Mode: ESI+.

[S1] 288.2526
106.0856 [9999] <C4H12NO2+>
88.0751 [9901] <C4H10NO+>
227.1999 [4228] <C14H27O2+ loss of C2H7NO>
70.0647 [2639] <C4H8N+>
57.0695 [1765]
184.2053 [1583]
69.0694 [1083]
55.0539 [1080]
95.0850 [1079] <C7H11+>
81.0692 [1052] <C6H9+>
83.0849 [929] <C6H11+>
58.9947 [819]
242.1939 [774]
67.0538 [728] <C5H7+>
109.1005 [724] <C8H13+>
71.0850 [700] <C5H11+>
85.1008 [649] <C6H13+>
87.0256 [593]
97.1006 [556] <C7H13+>
76.0210 [470]
86.9897 [437]
ID: [M+H]+ of Lauryl diethanolamide (C16H33NO3); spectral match. CCCCCCCCCCCC(=O)N(CCO)CCO Branching and double-bond position are not determined by this spectrum. Belongs to Lipids and lipid-like molecules / Fatty Acyls. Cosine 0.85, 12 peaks. RT = 12.8 min

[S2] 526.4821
85.0278 [9999] <C4H5O2+>
104.1063 [4633] <C5H14NO+>
526.4827 [4018] <precursor>
60.0804 [1528] <C3H10N+>
184.0726 [1153]
86.0957 [524] <C5H12N+>
ID: Fragments are those of a acylcarnitine. Mass fits CAR 25:0, C32H63NO4, as [M+H]+. RT = 12.8 min

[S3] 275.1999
275.1999 [9999] <precursor>
133.1005 [4904] <C10H13+>
105.0692 [4812] <C8H9+>
93.0693 [4118] <C7H9+>
91.0536 [4043] <C7H7+>
81.0693 [3872] <C6H9+>
147.1161 [3444] <C11H15+>
119.0850 [3042] <C9H11+>
79.0537 [2990] <C6H7+>
107.0848 [2990] <C8H11+>
145.1006 [2956] <C11H13+>
121.1003 [2873] <C9H13+>
67.0538 [2863] <C5H7+>
55.0539 [2810] <C4H7+>
57.0695 [2624] <C4H9+>
149.0954 [2551] <C10H13O+>
95.0849 [2534] <C7H11+>
257.1897 [2453]
159.1161 [2236] <C12H15+>
131.0848 [2124] <C10H11+>
69.0694 [2097] <C5H9+>
257.1530 [1684]
163.1111 [1529] <C11H15O+>
135.1161 [1494] <C10H15+>
117.0692 [1448] <C9H9+>
121.0643 [1327] <C8H9O+>
135.0798 [1293] <C9H11O+>
109.1005 [1194] <C8H13+>
107.0487 [1186] <C7H7O+>
173.1322 [1128] <C13H17+>
83.0849 [1127] <C6H11+>
161.1318 [1103] <C12H17+>
229.0005 [1064]
85.0642 [989] <C5H9O+>
239.1793 [929]
177.1267 [898] <C12H17O+ loss of C6H10O>
ID: Composition C18H27O2+; not identified further. Likely class: Fatty Acyls. RT = 12.8 min

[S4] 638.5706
339.2887 [9999]
603.5331 [3491]
95.0849 [2185] <C7H11+>
83.0850 [2110] <C6H11+>
184.0726 [2037]
81.0693 [2031] <C6H9+>
69.0694 [2016] <C5H9+>
121.1003 [1468] <C9H13+>
265.2521 [1256]
67.0537 [1200] <C5H7+>
97.1008 [1196] <C7H13+>
109.1006 [1091] <C8H13+>
93.0692 [1024] <C7H9+>
55.0539 [950] <C4H7+>
135.1160 [889] <C10H15+>
149.1321 [871] <C11H17+>
57.0698 [870] <C4H9+>
57.0332 [747] <C3H5O+>
71.0850 [721] <C5H11+>
104.1063 [630]
111.1166 [599] <C8H15+>
107.0847 [539] <C8H11+>
247.2408 [512] <C18H31+>
79.0537 [506] <C6H7+>
335.2560 [436] <C21H35O3+>
86.0959 [432]
165.1627 [404] <C12H21+>
ID: [M+NH4]+ of DG 18:1_18:1, C39H72O5 (rule-based lipid annotation). RT = 12.9 min

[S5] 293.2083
293.2077 [9999] <precursor>
149.0222 [6410]
81.0691 [4760] <C6H9+>
67.0536 [4462] <C5H7+>
95.0846 [3982] <C7H11+>
93.0690 [3115] <C7H9+>
69.0692 [2563] <C5H9+>
107.0846 [2189] <C8H11+>
56.9643 [2167]
57.0694 [2115] <C4H9+>
55.0538 [2088] <C4H7+>
71.0848 [1909] <C5H11+>
79.0534 [1804] <C6H7+>
109.1002 [1483] <C8H13+>
121.1000 [1346] <C9H13+>
131.0845 [1194] <C10H11+>
121.0637 [1156] <C8H9O+>
135.1157 [1150] <C10H15+>
95.0482 [1099] <C6H7O+>
109.0637 [1098] <C7H9O+>
105.0689 [1065] <C8H9+>
83.0847 [960] <C6H11+>
149.1315 [950] <C11H17+>
119.0844 [941] <C9H11+>
91.0533 [922] <C7H7+>
123.0228 [895]
135.0794 [890] <C9H11O+>
133.1000 [852] <C10H13+>
145.1002 [792] <C11H13+>
149.0949 [787] <C10H13O+>
151.1110 [783] <C10H15O+>
163.1107 [755]
123.1159 [738] <C9H15+>
117.0687 [737] <C9H9+>
233.2251 [716]
163.1472 [669] <C12H19+>
ID: C16H30NaO3+ fits the precursor and fragments; [M+Na]+ of C16H30O3. Structure not assigned. RT = 12.9 min

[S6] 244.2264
62.0596 [9999] <C2H8NO+>
57.0695 [3701] <C4H9+>
71.0849 [1610] <C5H11+>
95.0851 [1166] <C7H11+>
227.2009 [1122]
84.9592 [1119]
81.0693 [931] <C6H9+>
67.0539 [912] <C5H7+>
109.1007 [666] <C8H13+>
55.0540 [650] <C4H7+>
56.9643 [585]
103.1185 [530]
145.1012 [482]
ID: Putatively N-lauroylethanolamine (C14H29NO2, [M+H]+): CCCCCCCCCCCC(=O)NCCO In shorthand, NAE 12:0. Chain isomers are possible. (Organic nitrogen compounds / Organonitrogen compounds). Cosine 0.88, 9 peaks. RT = 12.9 min

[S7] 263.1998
95.0849 [9999] <C7H11+>
81.0693 [8925] <C6H9+>
67.0538 [6269] <C5H7+>
109.1004 [4738] <C8H13+>
121.1004 [4619] <C9H13+>
93.0692 [4255] <C7H9+>
161.0953 [4055] <C11H13O+>
123.1161 [3606] <C9H15+>
57.0695 [3601] <C4H9+>
69.0694 [3469] <C5H9+>
107.0848 [3388] <C8H11+>
133.1006 [3183] <C10H13+>
105.0691 [3008] <C8H9+>
91.0535 [2815] <C7H7+>
55.0539 [2671] <C4H7+>
227.0214 [2585]
79.0536 [2568] <C6H7+>
119.0848 [2483] <C9H11+>
135.1160 [2190] <C10H15+>
56.9644 [1897]
147.1163 [1738] <C11H15+>
83.0849 [1698] <C6H11+>
207.0309 [1686]
175.1111 [1445] <C12H15O+ loss of C5H12O>
245.2255 [1412]
263.2000 [1376] <precursor>
225.0417 [1141]
175.1470 [1136] <C13H19+ loss of C4H8O2>
71.0852 [1102] <C5H11+>
123.0799 [1084] <C8H11O+>
161.1318 [1068] <C12H17+>
147.0796 [1041] <C10H11O+>
229.0013 [961]
149.1320 [951] <C11H17+>
209.0115 [907]
189.1631 [876] <C14H21+ loss of C3H6O2>
ID: Composition C17H27O2+; not identified further. Likely class: Fatty Acyls. RT = 12.9 min

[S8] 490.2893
146.9812 [9999] <C2H5NaO4P+>
184.0727 [7909]
104.1065 [6391] <C5H14NO+>
285.2415 [6108] <C17H33O3+>
86.0960 [4672] <C5H12N+>
431.2154 [4333] <C19H37NaO7P+ loss of C3H9N>
490.2924 [2180] <precursor>
57.0697 [1428] <C4H9+>
71.0852 [925] <C5H11+>
85.1008 [618] <C6H13+>
95.0850 [568] <C7H11+>
124.9992 [528]
229.2150 [475]
60.0806 [473] <C3H10N+>
81.0696 [469] <C6H9+>
57.0333 [415]
ID: [M+Na]+ of C22H46NO7P. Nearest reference: LPC 14:0; the fit is partial. (lysophosphatidylcholine). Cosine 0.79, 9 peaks. RT = 12.9 min

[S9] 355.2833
71.0850 [9999] <C5H11+>
57.0695 [7704] <C4H9+>
91.0567 [7660]
95.0849 [6713] <C7H11+>
81.0693 [6425] <C6H9+>
83.0850 [6303] <C6H11+>
69.0694 [6201] <C5H9+>
97.1005 [5707] <C7H13+>
285.0089 [5336]
99.0798 [5297] <C6H11O+>
73.0463 [4445]
109.1005 [4367] <C8H13+>
55.0539 [3684] <C4H7+>
67.0537 [3510] <C5H7+>
57.0331 [3237] <C3H5O+>
123.1161 [2323] <C9H15+>
111.1161 [2182] <C8H15+>
355.2790 [2151] <precursor>
127.1110 [2037] <C8H15O+>
85.1006 [1947] <C6H13+>
113.0954 [1438] <C7H13O+>
299.2570 [1406] <C18H35O3+ loss of C3H4O>
107.0848 [1374] <C8H11+>
121.1004 [1330] <C9H13+>
147.1161 [1305] <C11H15+>
133.1005 [1258] <C10H13+>
141.1267 [1244] <C9H17O+>
93.0692 [1241] <C7H9+>
137.1318 [1208] <C10H17+>
245.2258 [1203] <C18H29+>
268.9777 [1121]
263.2360 [1078] <C18H31O+ loss of C3H8O3>
253.2518 [1036] <C17H33O+>
135.1162 [1023] <C10H15+>
71.0486 [975] <C4H7O+>
105.0716 [960]
ID: Likely formula C21H38O4 ([M+H]+, ion C21H39O4+). RT = 12.9 min

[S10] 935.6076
184.0727 [9999] <C5H15NO4P+>
104.1065 [7758] <C5H14NO+>
468.3068 [3896]
86.0960 [1548] <C5H12N+>
450.2964 [851]
124.9993 [627] <C2H6O4P+>
60.0805 [576] <C3H10N+>
ID: Composition C44H93N2O14P2+; not identified further. Likely class: Glycerophospholipids. RT = 12.9 min

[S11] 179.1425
179.1424 [9999] <precursor>
123.0797 [7826] <C8H11O+ loss of C4H8>
109.0641 [4902] <C7H9O+ loss of C5H10>
57.0695 [2981] <C4H9+>
81.0692 [2403] <C6H9+ loss of C6H10O>
95.0849 [2330] <C7H11+ loss of C5H8O>
122.0719 [2104] <C8H10O+•>
79.0536 [2088] <C6H7+>
67.0537 [2003] <C5H7+>
91.0535 [1648] <C7H7+ loss of C5H12O>
119.0848 [1368] <C9H11+ loss of C3H8O>
105.0692 [1211] <C8H9+ loss of C4H10O>
93.0692 [892] <C7H9+ loss of C5H10O>
55.0539 [871] <C4H7+>
133.1008 [853] <C10H13+ loss of C2H6O>
133.0834 [781]
169.0340 [769]
95.0485 [750] <C6H7O+ loss of C6H12>
109.1004 [641] <C8H13+ loss of C4H6O>
137.0953 [584] <C9H13O+ loss of C3H6>
161.1318 [572] <C12H17+ loss of H2O>
85.0640 [523] <C5H9O+ loss of C7H10>
107.0849 [496] <C8H11+ loss of C4H8O>
167.0550 [469]
164.0404 [424]
151.0237 [422]
135.1159 [420] <C10H15+ loss of C2H4O>
121.0643 [367] <C8H9O+ loss of C4H10>
ID: Composition C12H19O+; not identified further. RT = 13.0 min

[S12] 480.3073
184.0726 [9999] <C5H15NO4P+>
104.1063 [6806] <C5H14NO+>
146.9811 [4096]
86.0958 [2070] <C5H12N+>
344.1957 [812]
67.0538 [774] <C5H7+>
81.0694 [728] <C6H9+>
93.0693 [727] <C7H9+>
69.0695 [704] <C5H9+>
95.0857 [634] <C7H11+>
418.3062 [603] <C22H45NO4P+ loss of CH2O3>
60.0806 [586] <C3H10N+>
107.0846 [581] <C8H11+>
339.2849 [576]
109.0998 [562] <C8H13+>
129.9742 [477]
408.1496 [475]
201.0627 [465]
63.9108 [424]
ID: Composition C23H47NO7P+; not identified further. Likely class: Glycerophospholipids. RT = 13.0 min

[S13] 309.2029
309.2028 [9999] <precursor>
69.0694 [2717] <C5H9+>
55.0539 [2142] <C4H7+>
95.0848 [1954] <C7H11+>
81.0693 [1932] <C6H9+>
109.1005 [1512] <C8H13+>
83.0851 [1417] <C6H11+>
67.0537 [1291] <C5H7+>
93.0691 [1020] <C7H9+>
277.2132 [974]
121.1003 [931] <C9H13+>
57.0697 [912] <C4H9+>
111.1162 [884] <C8H15+>
123.1161 [851] <C9H15+>
97.1009 [828] <C7H13+>
133.1008 [819] <C10H13+>
71.0849 [737] <C5H11+>
179.1426 [686] <C12H19O+>
221.1507 [653] <C12H22NaO2+ loss of C4H8O2>
79.0540 [646] <C6H7+>
307.2134 [533]
ID: Likely formula C16H30O4 ([M+Na]+, ion C16H30NaO4+). RT = 13.0 min

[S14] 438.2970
184.0726 [9999] <C5H15NO4P+>
104.1063 [2539] <C5H14NO+>
86.0960 [1545] <C5H12N+>
438.2942 [1371] <precursor>
417.9816 [568]
81.0694 [509] <C6H9+>
411.1970 [489]
107.0841 [466] <C8H11+>
374.3572 [464]
125.0002 [460]
237.8409 [444]
110.9937 [441]
ID: Likely formula C21H44NO6P ([M+H]+, ion C21H45NO6P+). Likely class: Glycerophospholipids. RT = 13.0 min

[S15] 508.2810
184.0727 [9999] <C5H15NO4P+>
146.9811 [6985]
86.0960 [897] <C5H12N+>
147.9846 [770]
384.2577 [732]
67.0539 [590] <C5H7+>
362.2760 [547]
464.2235 [527]
81.0694 [465] <C6H9+>
91.0537 [451] <C7H7+>
93.0695 [413] <C7H9+>
124.9993 [405] <C2H6O4P+>
119.0850 [402] <C9H11+>
ID: Composition C27H43NO6P+; not identified further. This ion alone may not settle the call. RT = 13.1 min

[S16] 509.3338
184.0728 [9999] <C5H15NO4P+>
146.9812 [1023]
86.0961 [868] <C5H12N+>
185.0760 [462]
124.9994 [450] <C2H6O4P+>
ID: Composition C24H50N2O7P+; not identified further. RT = 13.1 min.
Candidates for C24H49N2O7P [M+H]+, with the chance of each: CCCCCCCCCCCCCCCC(=O)NC(COP(=O)([O-])OCC[N+](C)(C)C)C(=O)O 0.14; not listed 0.86

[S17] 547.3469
104.1065 [9999] <C5H14NO+>
184.0728 [9984] <C5H15NO4P+>
186.0773 [5668] <C11H10N2O+•>
185.0761 [5141]
105.1099 [4089]
86.0960 [2807] <C5H12N+>
547.3476 [1764] <precursor>
187.0805 [1232]
60.0805 [1100] <C3H10N+>
106.1115 [1047]
87.0993 [983]
124.9993 [912] <C2H6O4P+>
529.3373 [625] <C27H50N2O6P+ loss of H2O>
ID: Level 4: C27H51N2O7P | [M+H]+. RT = 13.1 min

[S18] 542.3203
104.1062 [9999] <C5H14NO+>
483.2462 [6830] <C23H41NaO7P+ loss of C3H9N>
146.9808 [2347] <C2H5NaO4P+>
86.0957 [1921] <C5H12N+>
542.3196 [950] <precursor>
337.2725 [826] <C21H37O3+>
ID: Likely formula C26H50NO7P ([M+Na]+, ion C26H50NNaO7P+). Likely class: Glycerophospholipids. RT = 13.1 min

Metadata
Sample origin: Homo sapiens
MS platform: Orbitrap Fusion Lumos
This injection: material: plasma (NIST SRM 1950); method: C18 HSS T3, positive mode; extract: cold ethanol protein precipitation
Project: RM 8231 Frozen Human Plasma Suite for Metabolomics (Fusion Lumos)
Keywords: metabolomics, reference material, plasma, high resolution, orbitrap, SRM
